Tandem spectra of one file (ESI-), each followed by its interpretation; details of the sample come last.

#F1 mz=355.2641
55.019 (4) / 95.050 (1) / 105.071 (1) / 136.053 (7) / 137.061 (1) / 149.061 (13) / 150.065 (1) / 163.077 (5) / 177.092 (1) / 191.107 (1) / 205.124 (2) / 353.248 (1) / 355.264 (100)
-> Ion C24H35O2-, likely [M-H]- of C24H36O2; structure open. Confidence 0.86. CE 27.5.
Peak formulas, by exact mass: 55.019 = C3H3O-; 95.050 = C6H7O-; 105.071 = C8H9-; 136.053 = C8H8O2-•; 137.061 = C8H9O2-; 149.061 = C9H9O2-; 163.077 = C10H11O2-; 177.092 = C11H13O2-; 191.107 = C12H15O2-; 205.124 = C13H17O2-; 355.264 = precursor
Structure candidates for C24H36O2 [M-H]-, most likely first: 0.12 CCC(C)=CCCC(C)=CCCC1(C)CCc2c(C)c(O)cc(C)c2O1; 0.09 CCC(C)C(C)C(C)c1cc(O)c2c(c1)OC(C)(CCC=C(C)C)C=C2; 0.03 3-heptadeca-8,11,14-trienyl-5-methoxyphenol, CCC=CCC=CCC=CCCCCCCCc1cc(O)cc(OC)c1; 0.76 none of these

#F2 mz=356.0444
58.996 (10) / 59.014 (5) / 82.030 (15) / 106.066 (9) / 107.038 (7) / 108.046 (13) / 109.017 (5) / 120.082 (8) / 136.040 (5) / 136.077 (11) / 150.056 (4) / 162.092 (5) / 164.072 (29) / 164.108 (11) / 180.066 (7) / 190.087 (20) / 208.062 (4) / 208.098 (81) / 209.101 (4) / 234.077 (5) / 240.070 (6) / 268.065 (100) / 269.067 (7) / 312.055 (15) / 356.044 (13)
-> Formula C14H15NO8S ([M-H]-), rings plus double bonds: 8. No structure assigned. CE 27.5.
Peak formulas, by exact mass: 58.996 = C2H3S-; 59.014 = C2H3O2-; 82.030 = C4H4NO-; 106.066 = C7H8N-; 108.046 = C6H6NO-; 120.082 = C8H10N-; 136.040 = C7H6NO2-; 136.077 = C8H10NO-; 150.056 = C8H8NO2-; 162.092 = C10H12NO-; 164.072 = C9H10NO2-; 180.066 = C9H10NO3-; 190.087 = C11H12NO2-; 208.062 = C10H10NO4-; 208.098 = C11H14NO3-; 234.077 = C12H12NO4-; 240.070 = C11H14NO3S-; 268.065 = C12H14NO4S- loss of C2O4; 312.055 = C13H14NO6S- loss of CO2; 356.044 = precursor

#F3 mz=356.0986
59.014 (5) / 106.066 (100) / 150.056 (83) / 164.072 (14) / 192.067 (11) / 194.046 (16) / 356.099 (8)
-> Ion C15H18NO9-, likely [M-H]- of C15H19NO9; structure open. Likely class: Pyridines and derivatives. Confidence 0.98. CE 27.5.
Peak formulas, by exact mass: 59.014 = C2H3O2-; 106.066 = C7H8N-; 150.056 = C8H8NO2-; 164.072 = C9H10NO2-; 192.067 = C10H10NO3-; 194.046 = C9H8NO4-; 356.099 = precursor

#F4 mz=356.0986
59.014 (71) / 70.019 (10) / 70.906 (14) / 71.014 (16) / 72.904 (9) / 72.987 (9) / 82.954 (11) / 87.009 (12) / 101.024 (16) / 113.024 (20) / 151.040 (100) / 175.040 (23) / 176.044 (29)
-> The ion is C15H18NO9-. Confidence 0.95. CE 27.5.
Peak formulas, by exact mass: 59.014 = C2H3O2-; 71.014 = C3H3O2-; 87.009 = C3H3O3-; 101.024 = C4H5O3-; 113.024 = C5H5O3-; 151.040 = C8H7O3-; 175.040 = C10H7O3-
Structure candidates for C14H17NO7 [M+HCOO]-, most likely first: 0.30 Dhurrin, N#CC(OC1OC(CO)C(O)C(O)C1O)c1ccc(O)cc1; 0.70 none of these

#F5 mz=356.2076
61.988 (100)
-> The ion is C18H30NO6-. Confidence 0.94. CE 27.5.

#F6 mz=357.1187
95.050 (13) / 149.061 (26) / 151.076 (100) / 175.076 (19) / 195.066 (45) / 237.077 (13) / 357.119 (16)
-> Ion C16H21O9-, likely [M-H]- of C16H22O9; structure open. Likely class: Organooxygen compounds. Confidence 0.91. CE 27.5.
Peak formulas, by exact mass: 95.050 = C6H7O-; 149.061 = C9H9O2-; 151.076 = C9H11O2-; 175.076 = C11H11O2-; 195.066 = C10H11O4-; 237.077 = C12H13O5-; 357.119 = precursor

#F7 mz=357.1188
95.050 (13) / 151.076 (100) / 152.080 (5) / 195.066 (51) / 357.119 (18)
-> Ion C16H21O9-, likely [M-H]- of C16H22O9; structure open. Likely class: Organooxygen compounds. Confidence 0.96. CE 27.5.
Peak formulas, by exact mass: 95.050 = C6H7O-; 151.076 = C9H11O2-; 195.066 = C10H11O4-; 357.119 = precursor

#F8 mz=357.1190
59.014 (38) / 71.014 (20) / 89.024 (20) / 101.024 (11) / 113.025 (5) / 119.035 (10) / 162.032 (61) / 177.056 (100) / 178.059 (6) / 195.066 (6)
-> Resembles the [M-H]- spectrum of Hydroxytyrosol 1-O-glucoside (OCC1OC(OCCc2ccc(O)c(O)c2)C(O)C(O)C1O, m/z 315.1085); the precursor differs by +C2H2O. That gives C16H22O9 ([M-H]-). Treat the relationship as a lead only. CE 27.5.
Peak formulas, by exact mass: 59.014 = C2H3O2-; 71.014 = C3H3O2-; 89.024 = C3H5O3-; 101.024 = C4H5O3-; 113.025 = C5H5O3-; 119.035 = C4H7O4-; 177.056 = C10H9O3-; 195.066 = C10H11O4-

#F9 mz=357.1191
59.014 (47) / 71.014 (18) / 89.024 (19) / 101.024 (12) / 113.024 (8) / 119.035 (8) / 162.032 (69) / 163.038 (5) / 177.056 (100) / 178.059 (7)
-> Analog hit: Hydroxytyrosol 1-O-glucoside | OCC1OC(OCCc2ccc(O)c(O)c2)C(O)C(O)C1O | [M-H]- | delta +42.0106 | +C2H2O. Formula C16H22O9, [M-H]-. The formula is firmer than the structure. CE 27.5.
Peak formulas, by exact mass: 59.014 = C2H3O2-; 71.014 = C3H3O2-; 89.024 = C3H5O3-; 101.024 = C4H5O3-; 113.024 = C5H5O3-; 119.035 = C4H7O4-; 177.056 = C10H9O3-

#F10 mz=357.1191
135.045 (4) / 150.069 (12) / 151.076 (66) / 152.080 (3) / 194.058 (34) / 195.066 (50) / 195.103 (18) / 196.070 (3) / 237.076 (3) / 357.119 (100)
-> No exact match. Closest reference: gentisic acid 5-O-beta-glucoside, O=C(O)c1cc(OC2OC(CO)C(O)C(O)C2O)ccc1O ([M-H]- 315.0722), shifted by +42.0470 (+C3H6). So [M-H]- of C16H22O9. The link is tentative. CE 27.5.
Peak formulas, by exact mass: 150.069 = C9H10O2-•; 151.076 = C9H11O2-; 194.058 = C10H10O4-•; 195.066 = C10H11O4-; 357.119 = precursor

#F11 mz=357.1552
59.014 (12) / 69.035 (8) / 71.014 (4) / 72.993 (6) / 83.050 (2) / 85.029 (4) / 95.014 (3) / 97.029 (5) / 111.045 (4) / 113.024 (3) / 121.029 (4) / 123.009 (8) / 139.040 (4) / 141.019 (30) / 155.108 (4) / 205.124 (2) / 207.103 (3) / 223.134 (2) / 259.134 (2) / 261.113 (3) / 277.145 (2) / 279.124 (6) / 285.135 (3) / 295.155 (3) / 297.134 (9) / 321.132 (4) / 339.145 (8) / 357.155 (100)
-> The ion is C17H25O8-. Confidence 1.00. CE 27.5.
Peak formulas, by exact mass: 59.014 = C2H3O2-; 69.035 = C4H5O-; 71.014 = C3H3O2-; 72.993 = C2HO3-; 83.050 = C5H7O-; 85.029 = C4H5O2-; 95.014 = C5H3O2-; 97.029 = C5H5O2-; 111.045 = C6H7O2-; 113.024 = C5H5O3-; 121.029 = C7H5O2-; 139.040 = C7H7O3-; 141.019 = C6H5O4-; 155.108 = C9H15O2-; 205.124 = C13H17O2-; 207.103 = C12H15O3-; 223.134 = C13H19O3-; 259.134 = C16H19O3- loss of CH6O5; 261.113 = C15H17O4- loss of C2H8O4; 277.145 = C16H21O4- loss of CH4O4; 279.124 = C15H19O5- loss of C2H6O3; 285.135 = C14H21O6- loss of C3H4O2; 295.155 = C16H23O5- loss of CH2O3; 297.134 = C15H21O6- loss of C2H4O2; 339.145 = C17H23O7- loss of H2O; 357.155 = precursor

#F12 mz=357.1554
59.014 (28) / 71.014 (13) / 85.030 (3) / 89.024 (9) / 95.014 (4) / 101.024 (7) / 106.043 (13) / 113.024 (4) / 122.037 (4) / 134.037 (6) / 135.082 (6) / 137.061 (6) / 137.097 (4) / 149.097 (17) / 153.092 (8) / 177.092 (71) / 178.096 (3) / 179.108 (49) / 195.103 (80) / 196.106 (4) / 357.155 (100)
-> Ion C17H25O8-, likely [M-H]- of C17H26O8; structure open. Confidence 0.99. CE 27.5.
Peak formulas, by exact mass: 59.014 = C2H3O2-; 71.014 = C3H3O2-; 85.030 = C4H5O2-; 89.024 = C3H5O3-; 95.014 = C5H3O2-; 101.024 = C4H5O3-; 106.043 = C7H6O-•; 113.024 = C5H5O3-; 135.082 = C9H11O-; 137.061 = C8H9O2-; 137.097 = C9H13O-; 149.097 = C10H13O-; 153.092 = C9H13O2-; 177.092 = C11H13O2-; 179.108 = C11H15O2-; 195.103 = C11H15O3-; 357.155 = precursor
Structure candidates for C17H26O8 [M-H]-, most likely first: 0.19 CCCCC(OC1OC(CO)C(O)C(O)C1O)c1cc(O)cc(O)c1 (in silico); 0.81 none of these

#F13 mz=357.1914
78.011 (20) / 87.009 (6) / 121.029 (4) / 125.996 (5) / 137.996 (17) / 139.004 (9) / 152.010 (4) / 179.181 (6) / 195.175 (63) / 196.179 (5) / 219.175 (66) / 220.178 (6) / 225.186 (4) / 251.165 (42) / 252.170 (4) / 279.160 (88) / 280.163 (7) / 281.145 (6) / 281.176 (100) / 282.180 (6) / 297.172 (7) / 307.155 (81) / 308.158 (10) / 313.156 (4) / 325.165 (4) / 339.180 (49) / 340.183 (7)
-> Tentative composition C18H29O7-. Confidence 0.84. CE 27.5.
Peak formulas, by exact mass: 87.009 = C3H3O3-; 121.029 = C7H5O2-; 179.181 = C13H23-; 195.175 = C13H23O-; 219.175 = C15H23O-; 225.186 = C14H25O2-; 251.165 = C15H23O3-; 279.160 = C16H23O4- loss of C2H6O3; 281.176 = C16H25O4- loss of C2H4O3; 297.172 = C16H25O5- loss of C2H4O2; 307.155 = C17H23O5- loss of CH6O2; 325.165 = C17H25O6- loss of CH4O

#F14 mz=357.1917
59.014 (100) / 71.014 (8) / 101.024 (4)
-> Ion C18H29O7-, likely [M-H]- of C18H30O7; structure open. Confidence 0.97. CE 27.5.
Peak formulas, by exact mass: 59.014 = C2H3O2-; 71.014 = C3H3O2-; 101.024 = C4H5O3-

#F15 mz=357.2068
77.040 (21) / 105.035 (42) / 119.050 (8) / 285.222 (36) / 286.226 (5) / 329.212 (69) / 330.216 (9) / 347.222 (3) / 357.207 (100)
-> Ion C22H29O4-, likely [M-H]- of C22H30O4; structure open. Confidence 0.95. CE 27.5.
Peak formulas, by exact mass: 77.040 = C6H5-; 105.035 = C7H5O-; 119.050 = C8H7O-; 285.222 = C20H29O- loss of C2O3; 329.212 = C21H29O3- loss of CO; 357.207 = precursor

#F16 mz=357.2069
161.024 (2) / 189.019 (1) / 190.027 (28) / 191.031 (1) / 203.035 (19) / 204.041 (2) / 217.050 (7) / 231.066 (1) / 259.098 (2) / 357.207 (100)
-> Ion C22H29O4-, likely [M-H]- of C22H30O4; structure open. Likely class: Benzopyrans. Confidence 0.98. CE 27.5.
Peak formulas, by exact mass: 161.024 = C9H5O3-; 190.027 = C10H6O4-•; 203.035 = C11H7O4-; 217.050 = C12H9O4-; 231.066 = C13H11O4-; 259.098 = C15H15O4- loss of C7H14; 357.207 = precursor

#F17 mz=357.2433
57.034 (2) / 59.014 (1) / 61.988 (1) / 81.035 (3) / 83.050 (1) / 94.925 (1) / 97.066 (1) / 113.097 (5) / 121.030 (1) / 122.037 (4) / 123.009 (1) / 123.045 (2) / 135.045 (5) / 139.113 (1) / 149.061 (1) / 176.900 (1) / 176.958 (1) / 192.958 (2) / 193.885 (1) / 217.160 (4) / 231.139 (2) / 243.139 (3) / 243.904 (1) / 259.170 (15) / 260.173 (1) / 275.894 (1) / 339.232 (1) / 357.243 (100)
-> Ion C23H33O3-, likely [M-H]- of C23H34O3; structure open. Confidence 0.99. CE 27.5.
Peak formulas, by exact mass: 57.034 = C3H5O-; 59.014 = C2H3O2-; 81.035 = C5H5O-; 83.050 = C5H7O-; 97.066 = C6H9O-; 113.097 = C7H13O-; 121.030 = C7H5O2-; 122.037 = C7H6O2-•; 123.045 = C7H7O2-; 135.045 = C8H7O2-; 139.113 = C9H15O-; 149.061 = C9H9O2-; 217.160 = C15H21O-; 231.139 = C15H19O2-; 243.139 = C16H19O2-; 259.170 = C17H23O2- loss of C6H10O; 357.243 = precursor
Structure candidates for C23H34O3 [M-H]-, most likely first: 0.15 CCCCCC(=O)C=CC=CCCCCCCCc1cc(O)cc(O)c1 (in silico); 0.85 none of these

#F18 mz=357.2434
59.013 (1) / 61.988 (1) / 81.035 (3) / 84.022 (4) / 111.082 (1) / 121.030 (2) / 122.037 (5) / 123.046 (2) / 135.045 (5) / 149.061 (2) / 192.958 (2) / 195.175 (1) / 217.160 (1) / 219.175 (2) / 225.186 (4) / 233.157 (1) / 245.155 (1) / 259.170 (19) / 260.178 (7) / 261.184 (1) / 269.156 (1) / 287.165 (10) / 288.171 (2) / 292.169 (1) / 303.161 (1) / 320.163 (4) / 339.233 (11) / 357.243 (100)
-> Ion C23H33O3-, likely [M-H]- of C23H34O3; structure open. Confidence 0.99. CE 27.5.
Peak formulas, by exact mass: 59.013 = C2H3O2-; 81.035 = C5H5O-; 111.082 = C7H11O-; 121.030 = C7H5O2-; 122.037 = C7H6O2-•; 123.046 = C7H7O2-; 135.045 = C8H7O2-; 149.061 = C9H9O2-; 195.175 = C13H23O-; 217.160 = C15H21O-; 219.175 = C15H23O-; 225.186 = C14H25O2-; 245.155 = C16H21O2-; 259.170 = C17H23O2- loss of C6H10O; 260.178 = C17H24O2-•; 269.156 = C18H21O2- loss of C5H12O; 287.165 = C18H23O3- loss of C5H10; 339.233 = C23H31O2- loss of H2O; 357.243 = precursor
Structure candidates for C23H34O3 [M-H]-, most likely first: 0.19 CCC=CCC(O)C=CC=CCCCCCCCc1cc(O)cc(O)c1 (in silico); 0.81 none of these

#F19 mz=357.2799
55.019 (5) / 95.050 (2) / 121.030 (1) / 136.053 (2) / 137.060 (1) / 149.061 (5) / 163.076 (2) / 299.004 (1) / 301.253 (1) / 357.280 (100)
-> Ion C24H37O2-, likely [M-H]- of C24H38O2; structure open. Confidence 1.00. CE 27.5.
Peak formulas, by exact mass: 55.019 = C3H3O-; 95.050 = C6H7O-; 121.030 = C7H5O2-; 136.053 = C8H8O2-•; 137.060 = C8H9O2-; 149.061 = C9H9O2-; 163.076 = C10H11O2-; 301.253 = C21H33O- loss of C3H4O; 357.280 = precursor
Structure candidates for C24H38O2 [M-H]-, most likely first: 0.22 CCCCCC=CCC=CCCCCCCCc1cc(O)c(C)c(O)c1 (in silico); 0.78 none of these

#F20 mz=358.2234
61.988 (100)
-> The ion is C18H32NO6-. Confidence 0.97. CE 27.5.

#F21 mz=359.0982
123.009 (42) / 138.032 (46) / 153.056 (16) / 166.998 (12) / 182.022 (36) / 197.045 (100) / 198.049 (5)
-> Ion C15H19O10-, likely [M-H]- of C15H20O10; structure open. Likely class: Tannins. Confidence 0.99. CE 27.5.
Peak formulas, by exact mass: 138.032 = C7H6O3-•; 153.056 = C8H9O3-; 182.022 = C8H6O5-•; 197.045 = C9H9O5-

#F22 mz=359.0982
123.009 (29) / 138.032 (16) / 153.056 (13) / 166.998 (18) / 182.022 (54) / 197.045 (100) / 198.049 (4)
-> Ion C15H19O10-, likely [M-H]- of C15H20O10; structure open. Likely class: Tannins. Confidence 0.99. CE 27.5.
Peak formulas, by exact mass: 138.032 = C7H6O3-•; 153.056 = C8H9O3-; 182.022 = C8H6O5-•; 197.045 = C9H9O5-

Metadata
Species named by the depositors: Ardisia japonica
Instrument: Q Exactive
Study: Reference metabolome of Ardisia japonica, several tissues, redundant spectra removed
